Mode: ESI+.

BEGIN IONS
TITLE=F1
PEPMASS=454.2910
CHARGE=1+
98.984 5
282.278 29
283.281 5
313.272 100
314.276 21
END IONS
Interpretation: lysophosphatidylethanolamine; LPE 16:0; C21H44NO7P; [M+H]+. Branching and the place of the chain on the backbone are not determined. RT = 6.8 min.
Peak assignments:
  m/z 98.984 H4O4P+
  m/z 282.278 C18H36NO+ (C3H9O6P lost)
  m/z 313.272 C19H37O3+ (C2H8NO4P lost)

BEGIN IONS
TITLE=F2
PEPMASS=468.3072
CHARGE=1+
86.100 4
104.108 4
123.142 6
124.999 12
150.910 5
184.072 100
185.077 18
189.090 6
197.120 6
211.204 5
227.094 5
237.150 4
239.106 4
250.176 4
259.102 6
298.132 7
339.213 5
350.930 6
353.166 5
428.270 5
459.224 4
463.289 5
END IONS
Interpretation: [M+H]+ of LPC 14:0, C22H46NO7P (rule-based lipid annotation). Branching and the place of the chain on the backbone are not determined. RT = 6.1 min.
Peak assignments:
  m/z 104.108 C5H14NO+
  m/z 124.999 C2H6O4P+
  m/z 189.090 C12H13O2+

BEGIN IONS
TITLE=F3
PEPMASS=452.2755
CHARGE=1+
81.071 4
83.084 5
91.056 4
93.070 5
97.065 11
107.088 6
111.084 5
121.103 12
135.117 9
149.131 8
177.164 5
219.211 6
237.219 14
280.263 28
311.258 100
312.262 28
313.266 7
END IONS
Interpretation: Fragments are those of a lysophosphatidylethanolamine. Mass fits LPE 16:1, C21H42NO7P, as [M+H]+. RT = 6.2 min.
Peak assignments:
  m/z 93.070 C7H9+
  m/z 97.065 C6H9O+
  m/z 135.117 C10H15+
  m/z 149.131 C11H17+
  m/z 177.164 C13H21+
  m/z 219.211 C16H27+
  m/z 280.263 C18H34NO+ (C3H9O6P lost)
  m/z 311.258 C19H35O3+ (C2H8NO4P lost)

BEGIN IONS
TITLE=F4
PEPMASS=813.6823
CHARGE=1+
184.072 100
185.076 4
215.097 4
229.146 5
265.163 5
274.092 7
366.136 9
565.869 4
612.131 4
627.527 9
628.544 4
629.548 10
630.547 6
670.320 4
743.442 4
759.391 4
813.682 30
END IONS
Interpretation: [M+H]+ of SM 42:2;O2, C47H93N2O6P (rule-based lipid annotation). RT = 5.8 min

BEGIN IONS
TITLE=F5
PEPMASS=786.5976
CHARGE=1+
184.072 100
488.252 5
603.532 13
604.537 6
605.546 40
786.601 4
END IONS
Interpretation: phosphatidylcholine; PC 36:2; C44H84NO8P; [M+H]+. RT = 6.3 min.
Peak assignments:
  m/z 603.532 C39H71O4+ (C5H14NO4P lost)
  m/z 786.601 precursor

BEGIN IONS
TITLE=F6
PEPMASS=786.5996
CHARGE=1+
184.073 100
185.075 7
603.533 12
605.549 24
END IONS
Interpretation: Lipid: PC 36:2 (C44H84NO8P, [M+H]+). RT = 6.9 min.
Peak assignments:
  m/z 603.533 C39H71O4+ (C5H14NO4P lost)
  m/z 605.549 C39H73O4+ (C5H12NO4P lost)

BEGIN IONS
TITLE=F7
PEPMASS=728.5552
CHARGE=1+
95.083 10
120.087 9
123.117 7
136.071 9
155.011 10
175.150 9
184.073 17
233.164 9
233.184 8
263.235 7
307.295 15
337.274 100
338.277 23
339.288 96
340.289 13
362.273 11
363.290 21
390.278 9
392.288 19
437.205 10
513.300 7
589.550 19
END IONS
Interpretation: Composition C41H79NO7P+; not identified further. Class: Glycerophospholipids. RT = 6.2 min.
Peak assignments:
  m/z 123.117 C9H15+
  m/z 155.011 C3H8O5P+
  m/z 263.235 C18H31O+
  m/z 337.274 C21H37O3+
  m/z 339.288 C21H39O3+
  m/z 363.290 C23H39O3+
  m/z 390.278 C27H36NO+

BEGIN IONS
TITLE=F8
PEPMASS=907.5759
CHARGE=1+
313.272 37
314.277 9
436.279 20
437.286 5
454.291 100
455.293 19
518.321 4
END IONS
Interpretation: Composition C42H89N2O14P2+; not identified further. Class: Glycerophospholipids. RT = 6.8 min.
Peak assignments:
  m/z 313.272 C19H37O3+
  m/z 437.286 C20H41N2O8+
  m/z 454.291 C21H45NO7P+

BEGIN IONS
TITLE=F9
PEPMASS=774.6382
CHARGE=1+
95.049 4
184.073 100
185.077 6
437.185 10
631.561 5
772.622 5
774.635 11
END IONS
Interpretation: Lipid: PC O-36:1 (C44H88NO7P, [M+H]+). RT = 6.1 min.
Peak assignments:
  m/z 95.049 C6H7O+
  m/z 774.635 precursor

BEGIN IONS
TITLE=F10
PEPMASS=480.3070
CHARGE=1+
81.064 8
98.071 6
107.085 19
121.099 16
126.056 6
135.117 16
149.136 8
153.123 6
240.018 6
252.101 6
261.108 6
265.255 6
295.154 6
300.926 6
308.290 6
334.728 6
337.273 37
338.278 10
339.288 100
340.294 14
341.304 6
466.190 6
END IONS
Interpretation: Fragments are those of a lysophosphatidylethanolamine. Mass fits LPE 18:1, C23H46NO7P, as [M+H]+. RT = 6.2 min.
Peak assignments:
  m/z 107.085 C8H11+
  m/z 135.117 C10H15+
  m/z 261.108 C8H22O7P+
  m/z 337.273 C21H37O3+ (C2H10NO4P lost)
  m/z 339.288 C21H39O3+ (C2H8NO4P lost)
  m/z 341.304 C21H41O3+ (C2H6NO4P lost)

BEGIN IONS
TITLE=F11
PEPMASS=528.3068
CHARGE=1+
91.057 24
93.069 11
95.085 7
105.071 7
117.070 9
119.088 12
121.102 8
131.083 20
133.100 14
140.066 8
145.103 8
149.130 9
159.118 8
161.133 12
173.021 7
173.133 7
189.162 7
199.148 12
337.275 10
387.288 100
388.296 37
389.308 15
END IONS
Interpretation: LPE 22:5, C27H46NO7P, [M+H]+; lysophosphatidylethanolamine by its class-specific fragments. RT = 6.6 min.
Peak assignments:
  m/z 93.069 C7H9+
  m/z 95.085 C7H11+
  m/z 117.070 C9H9+
  m/z 121.102 C9H13+
  m/z 133.100 C10H13+
  m/z 173.021 C3H10O6P+
  m/z 173.133 C13H17+
  m/z 199.148 C15H19+
  m/z 337.275 C24H35N+•
  m/z 387.288 C25H39O3+ (C2H8NO4P lost)
  m/z 388.296 C21H43NO3P+ (C6H4O4 lost)

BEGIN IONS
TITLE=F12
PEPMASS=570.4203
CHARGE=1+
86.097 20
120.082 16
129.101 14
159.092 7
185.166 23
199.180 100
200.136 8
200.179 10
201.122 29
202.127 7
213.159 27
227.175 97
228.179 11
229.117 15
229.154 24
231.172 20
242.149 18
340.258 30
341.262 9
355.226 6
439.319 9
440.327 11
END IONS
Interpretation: C29H56N5O6+; most likely C29H55N5O6 as [M+H]+. No structure assigned. RT = 4.6 min.
Peak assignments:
  m/z 86.097 C5H12N+
  m/z 199.180 C11H23N2O+
  m/z 201.122 C9H17N2O3+
  m/z 213.159 C11H21N2O2+
  m/z 227.175 C12H23N2O2+
  m/z 229.117 C8H15N5O3+•
  m/z 229.154 C11H21N2O3+
  m/z 231.172 C14H21N3+•
  m/z 242.149 C11H20N3O3+
  m/z 340.258 C18H34N3O3+
  m/z 440.327 C27H42N3O2+ (C2H14N2O4 lost)

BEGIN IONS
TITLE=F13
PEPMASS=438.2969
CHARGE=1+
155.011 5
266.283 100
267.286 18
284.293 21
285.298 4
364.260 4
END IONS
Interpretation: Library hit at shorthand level: LPE O-16:1 | C21H44NO6P | [M+H]+. Compound class: ether lysophosphatidylethanolamine. RT = 7.0 min.
Peak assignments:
  m/z 155.011 C3H8O5P+
  m/z 266.283 C18H36N+ (C3H9O6P lost)
  m/z 284.293 C18H38NO+ (C3H7O5P lost)
  m/z 364.260 C18H39NO4P+ (C3H6O2 lost)

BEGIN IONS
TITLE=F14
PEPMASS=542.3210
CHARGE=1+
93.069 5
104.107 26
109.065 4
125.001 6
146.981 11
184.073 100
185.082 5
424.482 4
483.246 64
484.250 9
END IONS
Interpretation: Composition C26H50NNaO7P+; not identified further. Class: Glycerophospholipids. RT = 6.6 min.
Peak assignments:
  m/z 104.107 C5H14NO+
  m/z 109.065 C7H9O+
  m/z 146.981 C2H5NaO4P+
  m/z 483.246 C23H41NaO7P+ (C3H9N lost)

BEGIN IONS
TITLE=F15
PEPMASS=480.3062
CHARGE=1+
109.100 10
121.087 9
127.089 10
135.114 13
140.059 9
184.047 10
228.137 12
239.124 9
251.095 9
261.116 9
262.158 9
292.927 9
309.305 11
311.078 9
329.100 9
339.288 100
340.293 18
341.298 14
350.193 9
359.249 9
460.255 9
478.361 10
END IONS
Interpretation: Lipid: LPE 18:1 (C23H46NO7P, [M+H]+). The chain is known only by its carbons and double bonds. RT = 5.2 min.
Peak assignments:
  m/z 109.100 C8H13+
  m/z 228.137 C15H18NO+
  m/z 262.158 C19H20N+
  m/z 339.288 C21H39O3+ (C2H8NO4P lost)

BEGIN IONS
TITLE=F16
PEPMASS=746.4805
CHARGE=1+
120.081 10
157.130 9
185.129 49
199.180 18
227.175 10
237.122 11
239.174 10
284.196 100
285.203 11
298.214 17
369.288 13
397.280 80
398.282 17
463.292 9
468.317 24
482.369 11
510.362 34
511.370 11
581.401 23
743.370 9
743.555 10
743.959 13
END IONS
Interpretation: C38H64N7O8+; most likely C38H63N7O8 as [M+H]+. No structure assigned. Class: Polypeptides. RT = 4.8 min.
Peak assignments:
  m/z 120.081 C8H10N+
  m/z 185.129 C9H17N2O2+
  m/z 199.180 C11H23N2O+
  m/z 227.175 C12H23N2O2+
  m/z 237.122 C12H17N2O3+
  m/z 239.174 C11H21N5O+•
  m/z 284.196 C14H26N3O3+
  m/z 285.203 C12H25N6O2+
  m/z 468.317 C23H42N5O5+
  m/z 510.362 C26H48N5O5+
  m/z 511.370 C23H51N4O8+

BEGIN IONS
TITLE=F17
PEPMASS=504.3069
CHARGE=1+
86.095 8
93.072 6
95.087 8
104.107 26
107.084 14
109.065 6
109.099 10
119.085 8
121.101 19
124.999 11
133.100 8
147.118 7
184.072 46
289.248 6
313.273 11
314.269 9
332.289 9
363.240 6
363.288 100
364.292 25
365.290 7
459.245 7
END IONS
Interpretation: Composition C25H47NO7P+; not identified further. Class: Glycerophospholipids. RT = 6.7 min.
Peak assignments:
  m/z 104.107 C5H14NO+
  m/z 107.084 C8H11+
  m/z 109.065 C7H9O+
  m/z 119.085 C9H11+
  m/z 121.101 C9H13+
  m/z 124.999 C2H6O4P+
  m/z 313.273 C19H37O3+ (C6H10NO4P lost)
  m/z 314.269 C18H36NO3+ (C7H11O4P lost)
  m/z 363.288 C23H39O3+ (C2H8NO4P lost)

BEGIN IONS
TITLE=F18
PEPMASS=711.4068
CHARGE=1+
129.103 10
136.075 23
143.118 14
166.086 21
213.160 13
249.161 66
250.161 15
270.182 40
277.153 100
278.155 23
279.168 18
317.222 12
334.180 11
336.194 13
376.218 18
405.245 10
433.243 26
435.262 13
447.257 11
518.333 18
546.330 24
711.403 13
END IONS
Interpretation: C37H55N6O8+; most likely C37H54N6O8 as [M+H]+. No structure assigned. Class: Carboxylic acids and derivatives. RT = 4.6 min.
Peak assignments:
  m/z 129.103 C6H13N2O+
  m/z 136.075 C8H10NO+
  m/z 143.118 C7H15N2O+
  m/z 166.086 C9H12NO2+
  m/z 277.153 C15H21N2O3+
  m/z 279.168 C13H21N5O2+•
  m/z 317.222 C19H29N2O2+
  m/z 334.180 C22H24NO2+
  m/z 336.194 C22H26NO2+
  m/z 376.218 C15H30N5O6+
  m/z 405.245 C16H33N6O6+
  m/z 433.243 C22H33N4O5+
  m/z 518.333 C27H44N5O5+ (C10H11NO3 lost)
  m/z 711.403 precursor

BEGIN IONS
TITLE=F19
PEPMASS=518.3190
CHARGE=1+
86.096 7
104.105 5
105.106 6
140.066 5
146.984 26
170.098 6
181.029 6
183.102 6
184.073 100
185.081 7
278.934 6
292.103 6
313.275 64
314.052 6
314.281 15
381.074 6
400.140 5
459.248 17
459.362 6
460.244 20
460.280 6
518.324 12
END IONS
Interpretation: Composition C24H50NNaO7P+; not identified further. Class: Glycerophospholipids. RT = 6.7 min.
Peak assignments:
  m/z 86.096 C5H12N+
  m/z 146.984 C4H4O4P+
  m/z 185.081 C9H13O4+
  m/z 313.275 C22H35N+•
  m/z 459.248 C21H41NaO7P+ (C3H9N lost)
  m/z 460.244 C20H40NNaO7P+ (C4H10 lost)
  m/z 518.324 precursor

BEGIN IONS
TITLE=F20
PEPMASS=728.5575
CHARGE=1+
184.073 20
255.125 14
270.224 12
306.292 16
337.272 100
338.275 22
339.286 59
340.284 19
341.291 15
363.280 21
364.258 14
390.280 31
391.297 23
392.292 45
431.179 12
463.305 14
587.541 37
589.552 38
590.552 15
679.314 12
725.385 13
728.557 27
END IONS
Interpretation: Composition C41H79NO7P+; not identified further. Class: Glycerophospholipids. RT = 5.8 min.
Peak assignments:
  m/z 255.125 C16H17NO2+•
  m/z 337.272 C21H37O3+
  m/z 340.284 C20H38NO3+
  m/z 390.280 C27H36NO+
  m/z 392.292 C20H43NO4P+
  m/z 587.541 C39H71O3+ (C2H8NO4P lost)
  m/z 589.552 C39H73O3+ (C2H6NO4P lost)
  m/z 590.552 C38H72NO3+ (C3H7O4P lost)
  m/z 728.557 precursor

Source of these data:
Organism: Homo sapiens
Mass spectrometer: maXis
Method: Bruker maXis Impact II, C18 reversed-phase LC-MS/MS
Clinical group: cystic fibrosis
Material: sputum
Extract: ethyl acetate and methanol
Data set: Longitudinal CF Sputum Samples
Tags: Cystic Fibrosis
MassIVE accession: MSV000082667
